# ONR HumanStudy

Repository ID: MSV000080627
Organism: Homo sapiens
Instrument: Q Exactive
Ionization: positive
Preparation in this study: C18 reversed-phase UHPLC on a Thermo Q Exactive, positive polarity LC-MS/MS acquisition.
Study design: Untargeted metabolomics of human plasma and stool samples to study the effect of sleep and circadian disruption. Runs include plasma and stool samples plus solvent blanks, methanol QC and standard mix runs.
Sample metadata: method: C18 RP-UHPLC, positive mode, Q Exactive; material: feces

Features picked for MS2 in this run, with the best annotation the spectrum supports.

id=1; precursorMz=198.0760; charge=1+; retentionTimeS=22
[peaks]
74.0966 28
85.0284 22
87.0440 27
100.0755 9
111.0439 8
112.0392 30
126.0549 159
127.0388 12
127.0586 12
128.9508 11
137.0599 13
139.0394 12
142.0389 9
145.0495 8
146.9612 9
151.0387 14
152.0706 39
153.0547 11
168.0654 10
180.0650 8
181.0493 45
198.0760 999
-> Ion formula C9H12NO4+; adduct and structure open.
Fragment ions: 85.0284 C4H5O2+ (C5H7NO2 lost); 87.0440 C4H7O2+ (C5H5NO2 lost); 100.0755 C5H10NO+ (C4H2O3 lost); 111.0439 C6H7O2+ (C3H5NO2 lost); 112.0392 C5H6NO2+ (C4H6O2 lost); 126.0549 C6H8NO2+ (C3H4O2 lost); 127.0388 C6H7O3+ (C3H5NO lost); 137.0599 C8H9O2+ (CH3NO2 lost); 139.0394 C7H7O3+ (C2H5NO lost); 145.0495 C6H9O4+ (C3H3N lost); 151.0387 C8H7O3+ (CH5NO lost); 152.0706 C8H10NO2+ (CH2O2 lost); 153.0547 C8H9O3+ (CH3NO lost); 168.0654 C8H10NO3+ (CH2O lost); 180.0650 C9H10NO3+ (H2O lost); 181.0493 C9H9O4+ (NH3 lost); 198.0760 C9H12NO4+ precursor

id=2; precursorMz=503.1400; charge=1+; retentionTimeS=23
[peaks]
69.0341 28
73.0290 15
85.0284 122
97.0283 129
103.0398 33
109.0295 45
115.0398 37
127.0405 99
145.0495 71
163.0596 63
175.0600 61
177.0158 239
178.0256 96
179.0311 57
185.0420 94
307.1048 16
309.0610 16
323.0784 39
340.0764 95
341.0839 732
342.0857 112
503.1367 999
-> Likely formula C19H28O14 ([M+Na]+, ion C19H28NaO14+).
Ranked candidates for C19H28O14 [M+Na]+: COc1cc(O)cc(OC2OC(CO)C(O)C(O)C2O)c1OC1OC(CO)C(O)C(O)C1O (in silico), p=0.11; COc1c(OC2OC(CO)C(O)C(O)C2O)ccc(OC2OC(CO)C(O)C(O)C2O)c1O (in silico), p=0.04; COc1cc(OC2OC(CO)C(O)C(O)C2O)cc(O)c1OC1OC(CO)C(O)C(O)C1O (in silico), p=0.04; none of these, p=0.81
Fragment ions: 85.0284 C4H5O2+; 97.0283 C5H5O2+; 103.0398 C4H7O3+; 109.0295 C6H5O2+; 115.0398 C5H7O3+; 127.0405 C6H7O3+; 145.0495 C6H9O4+; 163.0596 C6H11O5+; 175.0600 C7H11O5+; 177.0158 C7H6NaO4+; 179.0311 C7H8NaO4+; 185.0420 C6H10NaO5+; 341.0839 C13H18NaO9+ (C6H10O5 lost); 503.1367 C19H28NaO14+ precursor

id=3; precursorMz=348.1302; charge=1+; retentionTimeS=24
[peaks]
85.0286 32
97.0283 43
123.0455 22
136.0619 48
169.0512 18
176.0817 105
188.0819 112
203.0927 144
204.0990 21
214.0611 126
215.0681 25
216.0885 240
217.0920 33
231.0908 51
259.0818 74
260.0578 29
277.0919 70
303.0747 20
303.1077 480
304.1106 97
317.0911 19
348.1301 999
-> [M+H]+ of C15H17N5O5: Kinetin Riboside, OCC1OC(n2cnc3c(NCc4ccco4)ncnc32)C(O)C1O, or an isomer much like it.
Ranked candidates for C15H17N5O5 [M+H]+: Kinetin Riboside, OCC1OC(n2cnc3c(NCc4ccco4)ncnc32)C(O)C1O, p=0.48; CC#Cc1nc(N)c2c(C(N)=O)cn(C3OC(CO)C(O)C3O)c2n1, p=0.06; none of these, p=0.46
Fragment ions: 85.0286 C4H5O2+; 97.0283 C5H5O2+; 123.0455 C7H7O2+; 176.0817 C9H10N3O+ (C6H8N2O4 lost); 188.0819 C10H10N3O+ (C5H8N2O4 lost); 214.0611 C11H8N3O2+ (C4H10N2O3 lost); 216.0885 C10H10N5O+ (C5H8O4 lost); 259.0818 C12H11N4O3+ (C3H7NO2 lost); 277.0919 C12H13N4O4+ (C3H5NO lost); 303.0747 C13H11N4O5+ (C2H7N lost); 303.1077 C14H15N4O4+ (CH3NO lost); 348.1301 C15H18N5O5+ precursor

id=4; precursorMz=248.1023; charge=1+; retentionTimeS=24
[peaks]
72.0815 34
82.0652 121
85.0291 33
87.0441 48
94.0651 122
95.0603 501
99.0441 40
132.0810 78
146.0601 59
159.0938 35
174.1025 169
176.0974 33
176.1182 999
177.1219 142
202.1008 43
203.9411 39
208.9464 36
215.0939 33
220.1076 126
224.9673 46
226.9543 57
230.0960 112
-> Ion formula C12H14N3O3+; adduct and structure open. Likely class: Carboxylic acids and derivatives.
Fragment ions: 82.0652 C5H8N+ (C7H6N2O3 lost); 87.0441 C4H7O2+ (C8H7N3O lost); 94.0651 C6H8N+ (C6H6N2O3 lost); 95.0603 C5H7N2+ (C7H7NO3 lost); 99.0441 C5H7O2+ (C7H7N3O lost); 132.0810 C9H10N+ (C3H4N2O3 lost); 146.0601 C9H8NO+ (C3H6N2O2 lost); 174.1025 C10H12N3+ (C2H2O3 lost); 176.1182 C10H14N3+ (C2O3 lost); 220.1076 C11H14N3O2+ (CO lost)

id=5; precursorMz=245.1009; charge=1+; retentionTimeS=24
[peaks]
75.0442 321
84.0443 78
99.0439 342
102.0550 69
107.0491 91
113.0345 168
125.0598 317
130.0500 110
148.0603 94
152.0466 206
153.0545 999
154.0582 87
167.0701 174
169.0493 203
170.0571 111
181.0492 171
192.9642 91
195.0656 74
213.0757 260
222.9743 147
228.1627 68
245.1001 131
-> Likely formula C11H16O6 ([M+H]+, ion C11H17O6+).
Fragment ions: 75.0442 C3H7O2+ (C8H10O4 lost); 99.0439 C5H7O2+ (C6H10O4 lost); 107.0491 C7H7O+ (C4H10O5 lost); 125.0598 C7H9O2+ (C4H8O4 lost); 153.0545 C8H9O3+ (C3H8O3 lost); 167.0701 C9H11O3+ (C2H6O3 lost); 169.0493 C8H9O4+ (C3H8O2 lost); 181.0492 C9H9O4+ (C2H8O2 lost); 195.0656 C10H11O4+ (CH6O2 lost); 213.0757 C10H13O5+ (CH4O lost); 245.1001 C11H17O6+ precursor

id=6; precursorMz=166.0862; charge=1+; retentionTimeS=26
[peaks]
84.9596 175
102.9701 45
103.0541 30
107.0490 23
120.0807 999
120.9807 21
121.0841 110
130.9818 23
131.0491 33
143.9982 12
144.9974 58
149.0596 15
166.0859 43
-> C9H11NO2, seen as [M+H]+; assigned to Phenylalanine, NC(Cc1ccccc1)C(=O)O. Likely class: Carboxylic acids and derivatives.
Ranked candidates for C9H11NO2 [M+H]+: Phenylalanine, NC(Cc1ccccc1)C(=O)O, p=0.90; none of these, p=0.10
Fragment ions: 120.0807 C8H10N+ phenylalanine immonium; 166.0859 C9H12NO2+ precursor

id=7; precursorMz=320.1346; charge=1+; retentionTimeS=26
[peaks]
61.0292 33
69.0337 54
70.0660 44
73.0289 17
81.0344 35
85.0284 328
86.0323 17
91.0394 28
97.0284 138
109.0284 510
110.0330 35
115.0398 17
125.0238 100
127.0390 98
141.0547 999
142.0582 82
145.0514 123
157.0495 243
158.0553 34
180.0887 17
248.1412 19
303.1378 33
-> Likely formula C13H18O8 ([M+NH4]+, ion C13H22NO8+). Likely class: Organooxygen compounds.
Ranked candidates for C13H18O8 [M+NH4]+: Methoxybenzenediol + O-Hex, COc1cc(O)ccc1OC1OC(CO)C(O)C(O)C1O, p=0.26; COc1cc(O)cc(OC2OC(CO)C(O)C(O)C2O)c1, p=0.13; Tachioside, COc1cc(OC2OC(CO)C(O)C(O)C2O)ccc1O, p=0.12; COc1ccc(O)c(OC2OC(CO)C(O)C(O)C2O)c1, p=0.07; COc1c(O)cccc1OC1OC(CO)C(O)C(O)C1O, p=0.06; none of these, p=0.36
Fragment ions: 69.0337 C4H5O+; 85.0284 C4H5O2+; 97.0284 C5H5O2+; 109.0284 C6H5O2+; 125.0238 C6H5O3+ (C7H17NO5 lost); 127.0390 C6H7O3+ (C7H15NO5 lost); 141.0547 C7H9O3+ (C6H13NO5 lost); 157.0495 C7H9O4+ (C6H13NO4 lost)

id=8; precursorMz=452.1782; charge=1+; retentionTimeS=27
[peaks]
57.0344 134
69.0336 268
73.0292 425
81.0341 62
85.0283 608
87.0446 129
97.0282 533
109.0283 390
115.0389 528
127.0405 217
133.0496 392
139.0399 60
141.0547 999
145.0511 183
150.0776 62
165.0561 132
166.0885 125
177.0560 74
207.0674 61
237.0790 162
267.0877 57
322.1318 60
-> Likely formula C18H26O12 ([M+NH4]+, ion C18H30NO12+). Likely class: Organooxygen compounds.
Ranked candidates for C18H26O12 [M+NH4]+: COc1cc(OC2OC(COC3OCC(O)C(O)C3O)C(O)C(O)C2O)ccc1O, p=0.30; Capparoside a, COc1cc(O)ccc1OC1OC(COC2OCC(O)C(O)C2O)C(O)C(O)C1O, p=0.11; none of these, p=0.59
Fragment ions: 57.0344 C3H5O+; 69.0336 C4H5O+; 73.0292 C3H5O2+; 81.0341 C5H5O+; 85.0283 C4H5O2+; 87.0446 C4H7O2+; 97.0282 C5H5O2+; 109.0283 C6H5O2+; 115.0389 C5H7O3+; 127.0405 C6H7O3+; 133.0496 C5H9O4+; 139.0399 C7H7O3+; 141.0547 C7H9O3+; 150.0776 C5H12NO4+; 165.0561 C9H9O3+; 177.0560 C10H9O3+

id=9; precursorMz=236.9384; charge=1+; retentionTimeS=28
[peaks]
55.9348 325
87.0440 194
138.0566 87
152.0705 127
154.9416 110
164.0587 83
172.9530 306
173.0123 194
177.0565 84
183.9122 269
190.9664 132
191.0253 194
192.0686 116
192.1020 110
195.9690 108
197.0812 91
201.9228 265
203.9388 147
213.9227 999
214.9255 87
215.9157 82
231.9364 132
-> Unassigned.

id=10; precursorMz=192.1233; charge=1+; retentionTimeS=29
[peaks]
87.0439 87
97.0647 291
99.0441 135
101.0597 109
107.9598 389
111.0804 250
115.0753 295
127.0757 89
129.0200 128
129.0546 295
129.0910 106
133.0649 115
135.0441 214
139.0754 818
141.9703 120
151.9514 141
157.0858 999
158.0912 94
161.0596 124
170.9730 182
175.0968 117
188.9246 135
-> Likely formula C8H14O4 ([M+NH4]+, ion C8H18NO4+).
Fragment ions: 87.0439 C4H7O2+ (C4H11NO2 lost); 97.0647 C6H9O+ (C2H9NO3 lost); 99.0441 C5H7O2+ (C3H11NO2 lost); 101.0597 C5H9O2+ (C3H9NO2 lost); 111.0804 C7H11O+ (CH7NO3 lost); 115.0753 C6H11O2+ (C2H7NO2 lost); 127.0757 C7H11O2+ (CH7NO2 lost); 129.0546 C6H9O3+ (C2H9NO lost); 129.0910 C7H13O2+ (CH5NO2 lost); 139.0754 C8H11O2+ (2 H2O + NH3 lost); 157.0858 C8H13O3+ (H2O + NH3 lost); 175.0968 C8H15O4+ (NH3 lost)

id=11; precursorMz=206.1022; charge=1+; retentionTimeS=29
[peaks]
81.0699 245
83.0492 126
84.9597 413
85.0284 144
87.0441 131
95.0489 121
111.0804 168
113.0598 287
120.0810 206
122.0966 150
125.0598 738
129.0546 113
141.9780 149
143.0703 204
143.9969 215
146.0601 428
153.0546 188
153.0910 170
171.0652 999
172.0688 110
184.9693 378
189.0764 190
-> Likely formula C8H12O5 ([M+NH4]+, ion C8H16NO5+).
Fragment ions: 81.0699 C6H9+ (C2H7NO5 lost); 83.0492 C5H7O+ (C3H9NO4 lost); 85.0284 C4H5O2+ (C4H11NO3 lost); 87.0441 C4H7O2+ (C4H9NO3 lost); 95.0489 C6H7O+ (C2H9NO4 lost); 111.0804 C7H11O+ (CH5NO4 lost); 113.0598 C6H9O2+ (C2H7NO3 lost); 125.0598 C7H9O2+ (CH7NO3 lost); 129.0546 C6H9O3+ (C2H7NO2 lost); 143.0703 C7H11O3+ (CH5NO2 lost); 153.0546 C8H9O3+ (2 H2O + NH3 lost); 171.0652 C8H11O4+ (H2O + NH3 lost); 189.0764 C8H13O5+ (NH3 lost)

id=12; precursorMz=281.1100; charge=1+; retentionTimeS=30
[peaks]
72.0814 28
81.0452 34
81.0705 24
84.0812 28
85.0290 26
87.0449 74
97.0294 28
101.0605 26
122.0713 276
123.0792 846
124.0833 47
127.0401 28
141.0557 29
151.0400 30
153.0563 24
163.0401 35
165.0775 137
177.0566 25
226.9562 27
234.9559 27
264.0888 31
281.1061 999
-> Unknown.

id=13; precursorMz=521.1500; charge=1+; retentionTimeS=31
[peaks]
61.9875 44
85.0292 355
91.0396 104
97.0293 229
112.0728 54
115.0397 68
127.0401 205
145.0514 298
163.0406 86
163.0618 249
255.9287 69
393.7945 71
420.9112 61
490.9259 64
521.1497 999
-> No annotation.

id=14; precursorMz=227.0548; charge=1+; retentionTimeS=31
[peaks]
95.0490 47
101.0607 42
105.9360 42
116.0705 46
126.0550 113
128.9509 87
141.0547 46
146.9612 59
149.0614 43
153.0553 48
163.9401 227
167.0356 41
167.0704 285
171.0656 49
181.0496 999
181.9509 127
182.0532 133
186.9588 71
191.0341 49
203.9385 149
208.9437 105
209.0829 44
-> Likely formula C10H10O6 ([M+H]+, ion C10H11O6+).
Fragment ions: 95.0490 C6H7O+ (C4H4O5 lost); 141.0547 C7H9O3+ (C3H2O3 lost); 153.0553 C8H9O3+ (C2H2O3 lost); 171.0656 C8H11O4+ (C2O2 lost); 181.0496 C9H9O4+ (CH2O2 lost); 191.0341 C10H7O4+ (2 H2O lost)

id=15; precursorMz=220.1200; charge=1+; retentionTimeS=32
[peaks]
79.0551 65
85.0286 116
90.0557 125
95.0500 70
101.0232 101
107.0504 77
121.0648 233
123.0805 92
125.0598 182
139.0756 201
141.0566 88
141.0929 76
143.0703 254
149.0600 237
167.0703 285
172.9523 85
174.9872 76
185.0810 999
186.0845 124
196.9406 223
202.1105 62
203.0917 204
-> Likely formula C9H14O5 ([M+NH4]+, ion C9H18NO5+).
Fragment ions: 79.0551 C6H7+ (C3H11NO5 lost); 85.0286 C4H5O2+ (C5H13NO3 lost); 95.0500 C6H7O+ (C3H11NO4 lost); 101.0232 C4H5O3+ (C5H13NO2 lost); 107.0504 C7H7O+ (C2H11NO4 lost); 121.0648 C8H9O+ (CH9NO4 lost); 125.0598 C7H9O2+ (C2H9NO3 lost); 139.0756 C8H11O2+ (CH7NO3 lost); 143.0703 C7H11O3+ (C2H7NO2 lost); 149.0600 C9H9O2+ (H9NO3 lost); 167.0703 C9H11O3+ (2 H2O + NH3 lost); 185.0810 C9H13O4+ (H2O + NH3 lost); 203.0917 C9H15O5+ (NH3 lost)

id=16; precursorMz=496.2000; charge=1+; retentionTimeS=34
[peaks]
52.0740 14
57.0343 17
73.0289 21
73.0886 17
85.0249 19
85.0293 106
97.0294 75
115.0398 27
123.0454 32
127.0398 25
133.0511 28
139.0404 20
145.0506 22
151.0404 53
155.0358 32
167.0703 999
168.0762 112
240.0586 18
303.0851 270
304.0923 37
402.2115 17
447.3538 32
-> Likely formula C20H30O13 ([M+NH4]+, ion C20H34NO13+).
Fragment ions: 85.0293 C4H5O2+; 97.0294 C5H5O2+; 151.0404 C8H7O3+; 167.0703 C9H11O3+

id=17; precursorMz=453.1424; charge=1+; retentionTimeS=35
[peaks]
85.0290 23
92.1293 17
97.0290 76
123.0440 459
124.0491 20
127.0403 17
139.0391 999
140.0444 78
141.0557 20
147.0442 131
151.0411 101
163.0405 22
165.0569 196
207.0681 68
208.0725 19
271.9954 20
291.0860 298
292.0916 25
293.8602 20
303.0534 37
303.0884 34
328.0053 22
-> Likely formula C21H24O11 ([M+H]+, ion C21H25O11+). Likely class: Flavonoids.
Ranked candidates for C21H24O11 [M+H]+: Catechin 7-O-glucopyranoside, OCC1OC(Oc2cc(O)c3c(c2)OC(c2ccc(O)c(O)c2)C(O)C3)C(O)C(O)C1O, p=0.50; Catechin-5-O-glucoside, OCC1OC(Oc2cc(O)cc3c2CC(O)C(c2ccc(O)c(O)c2)O3)C(O)C(O)C1O, p=0.17; Catechin 4'-O-glucopyranoside, OCC1OC(Oc2ccc(C3Oc4cc(O)cc(O)c4CC3O)cc2O)C(O)C(O)C1O, p=0.07; Catechin 3'-glucoside, OCC1OC(Oc2cc(C3Oc4cc(O)cc(O)c4CC3O)ccc2O)C(O)C(O)C1O, p=0.05; none of these, p=0.21
Fragment ions: 97.0290 C5H5O2+; 123.0440 C7H7O2+; 139.0391 C7H7O3+; 147.0442 C9H7O2+; 291.0860 C15H15O6+ (C6H10O5 lost)

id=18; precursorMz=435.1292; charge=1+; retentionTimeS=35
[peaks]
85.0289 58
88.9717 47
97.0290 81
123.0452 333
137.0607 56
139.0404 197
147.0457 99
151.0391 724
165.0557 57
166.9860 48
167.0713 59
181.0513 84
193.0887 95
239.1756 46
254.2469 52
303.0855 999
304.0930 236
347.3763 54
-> Likely formula C21H22O10 ([M+H]+, ion C21H23O10+).
Ranked candidates for C21H22O10 [M+H]+: OCC1OC2(Cc3c(cc(O)c4c3OC(c3ccc(O)c(O)c3)C(O)C4)O2)C(O)C1O, p=0.10; Oc1ccc(C2Oc3c(c(O)cc4c3CC3(OCC(O)C(O)C3O)O4)CC2O)cc1O, p=0.08; none of these, p=0.82
Fragment ions: 85.0289 C4H5O2+; 97.0290 C5H5O2+; 123.0452 C7H7O2+; 137.0607 C8H9O2+; 139.0404 C7H7O3+; 151.0391 C8H7O3+; 165.0557 C9H9O3+; 167.0713 C9H11O3+; 181.0513 C9H9O4+; 303.0855 C16H15O6+ (C5H8O4 lost)

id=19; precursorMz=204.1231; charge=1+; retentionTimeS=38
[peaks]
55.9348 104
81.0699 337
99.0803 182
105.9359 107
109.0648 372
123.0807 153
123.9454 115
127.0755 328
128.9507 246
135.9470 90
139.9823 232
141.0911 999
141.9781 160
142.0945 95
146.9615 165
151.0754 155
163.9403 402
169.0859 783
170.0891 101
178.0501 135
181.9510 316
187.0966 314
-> Likely formula C9H14O4 ([M+NH4]+, ion C9H18NO4+).
Ranked candidates for C9H14O4 [M+NH4]+: 1,1-Cyclopentanediacetic acid, O=C(O)CC1(CC(=O)O)CCCC1, p=0.25; 3-(2,2-dimethyl-5-oxooxolan-3-yl)propanoic acid, CC1(C)OC(=O)CC1CCC(=O)O, p=0.04; none of these, p=0.71
Fragment ions: 81.0699 C6H9+ (C3H9NO4 lost); 99.0803 C6H11O+ (C3H7NO3 lost); 109.0648 C7H9O+ (C2H9NO3 lost); 127.0755 C7H11O2+ (C2H7NO2 lost); 141.0911 C8H13O2+ (CH5NO2 lost); 151.0754 C9H11O2+ (2 H2O + NH3 lost); 169.0859 C9H13O3+ (H2O + NH3 lost); 187.0966 C9H15O4+ (NH3 lost)

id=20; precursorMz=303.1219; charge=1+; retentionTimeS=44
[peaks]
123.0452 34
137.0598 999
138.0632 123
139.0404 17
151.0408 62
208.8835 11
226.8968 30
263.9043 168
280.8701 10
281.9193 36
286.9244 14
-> Not annotated.

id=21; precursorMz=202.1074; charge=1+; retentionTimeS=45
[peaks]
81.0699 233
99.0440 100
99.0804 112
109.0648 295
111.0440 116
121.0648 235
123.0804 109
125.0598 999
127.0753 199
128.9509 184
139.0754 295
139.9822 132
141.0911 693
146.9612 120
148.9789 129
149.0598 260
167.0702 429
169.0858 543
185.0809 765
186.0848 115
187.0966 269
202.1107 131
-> Ion formula C9H16NO4+; adduct and structure open.
Fragment ions: 81.0699 C6H9+ (C3H7NO4 lost); 99.0440 C5H7O2+ (C4H9NO2 lost); 99.0804 C6H11O+ (C3H5NO3 lost); 109.0648 C7H9O+ (C2H7NO3 lost); 111.0440 C6H7O2+ (C3H9NO2 lost); 121.0648 C8H9O+ (CH7NO3 lost); 125.0598 C7H9O2+ (C2H7NO2 lost); 127.0753 C7H11O2+ (C2H5NO2 lost); 139.0754 C8H11O2+ (CH5NO2 lost); 141.0911 C8H13O2+ (CH3NO2 lost); 149.0598 C9H9O2+ (2 H2O + NH3 lost); 167.0702 C9H11O3+ (H2O + NH3 lost); 185.0809 C9H13O4+ (NH3 lost)

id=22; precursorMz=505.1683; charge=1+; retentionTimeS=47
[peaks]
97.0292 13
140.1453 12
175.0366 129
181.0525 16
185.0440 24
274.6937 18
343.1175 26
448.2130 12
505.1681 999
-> Likely formula C23H30O11 ([M+Na]+, ion C23H30NaO11+).
Fragment ions: 97.0292 C5H5O2+; 175.0366 C8H8NaO3+; 185.0440 C8H9O5+; 505.1681 C23H30NaO11+ precursor

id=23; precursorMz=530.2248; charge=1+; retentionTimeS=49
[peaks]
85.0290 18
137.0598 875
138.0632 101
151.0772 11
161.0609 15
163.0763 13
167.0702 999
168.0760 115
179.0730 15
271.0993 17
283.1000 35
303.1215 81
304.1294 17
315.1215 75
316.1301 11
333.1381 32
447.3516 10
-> Likely formula C24H32O12 ([M+NH4]+, ion C24H36NO12+).
Fragment ions: 137.0598 C8H9O2+; 167.0702 C9H11O3+; 303.1215 C17H19O5+

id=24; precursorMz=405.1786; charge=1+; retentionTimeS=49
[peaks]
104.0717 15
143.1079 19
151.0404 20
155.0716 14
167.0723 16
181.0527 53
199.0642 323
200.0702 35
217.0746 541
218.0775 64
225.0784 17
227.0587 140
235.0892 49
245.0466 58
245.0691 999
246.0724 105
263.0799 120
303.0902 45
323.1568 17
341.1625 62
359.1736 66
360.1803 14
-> Unassigned.

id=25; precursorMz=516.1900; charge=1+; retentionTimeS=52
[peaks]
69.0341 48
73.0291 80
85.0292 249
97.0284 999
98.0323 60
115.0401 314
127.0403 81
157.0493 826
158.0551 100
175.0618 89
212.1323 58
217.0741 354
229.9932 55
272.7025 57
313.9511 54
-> Ion formula C19H34NO15+; adduct and structure open.
Fragment ions: 69.0341 C4H5O+; 73.0291 C3H5O2+; 85.0292 C4H5O2+; 97.0284 C5H5O2+; 115.0401 C5H7O3+; 127.0403 C6H7O3+; 157.0493 C7H9O4+; 229.9932 C7H4NO8+
